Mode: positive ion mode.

{"spectrum": 1, "parent_mz": 404.2068, "z": "1+", "mass": [387.1797, 105.0711, 121.0655, 404.2075, 267.1232, 147.0657, 129.0553, 93.0713, 281.1014, 369.1711], "i": [10000, 6655, 4998, 3367, 2656, 1066, 800, 726, 635, 603], "label": ["C22H27O6+", "C8H9+", "C8H9O+", "precursor", "C14H19O5+", "C6H11O4+", "C6H9O3+", "", "C14H17O6+", "C22H25O5+"]}
ID: C22H30NO6+; most likely C22H26O6 as [M+NH4]+. No structure assigned. RT 0.5 min.
Ranked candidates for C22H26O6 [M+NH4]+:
- Cc1ccc(C2OC3COC(c4ccc(C)cc4)OC3C(C(O)CO)O2)cc1 (0.47)
- Cc1cccc(C2OC3COC(c4cccc(C)c4)OC3C(C(O)CO)O2)c1 (0.06)
- Cc1ccccc1C1OC2COC(c3ccccc3C)OC2C(C(O)CO)O1 (0.05)
- Cc1ccc(C2OCC(C3OC(c4ccc(C)cc4)OC3C(O)CO)O2)cc1 (0.04)
- other (0.38)

{"spectrum": 2, "parent_mz": 512.4135, "z": "1+", "mass": [512.4138, 327.2015, 327.2880, 133.0877, 495.3902, 340.2855, 327.3053, 89.0602, 177.1092, 239.1586], "i": [10000, 4255, 2920, 1404, 731, 605, 594, 490, 419, 338], "label": ["precursor", "C14H31O8+", "", "", "C26H55O8+", "", "", "C4H9O2+", "", ""]}
ID: The ion is C26H58NO8+. Likely class: Organooxygen compounds. RT 1.5 min.

{"spectrum": 3, "parent_mz": 267.1715, "z": "1+", "mass": [98.9850, 267.1712, 211.1097, 155.0476, 80.9759, 146.9193], "i": [10000, 3113, 2198, 1586, 728, 158], "label": ["H4O4P+", "precursor", "C8H20O4P+", "C4H12O4P+", "", ""]}
ID: C12H27O4P, seen as [M+H]+; assigned to Tributyl phosphate, CCCCOP(=O)(OCCCC)OCCCC. Likely class: Organic phosphoric acids and derivatives. RT 1.2 min.
Ranked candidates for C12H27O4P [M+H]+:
- Tributyl phosphate, CCCCOP(=O)(OCCCC)OCCCC (0.92)
- other (0.08)

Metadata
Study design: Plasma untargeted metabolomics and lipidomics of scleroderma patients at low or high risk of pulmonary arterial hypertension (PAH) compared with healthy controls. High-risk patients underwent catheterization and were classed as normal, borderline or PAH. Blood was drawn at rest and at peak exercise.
Run details: method: reversed-phase LC-MS, positive mode, QTOF; run type: standard; material: lipid standards
Title: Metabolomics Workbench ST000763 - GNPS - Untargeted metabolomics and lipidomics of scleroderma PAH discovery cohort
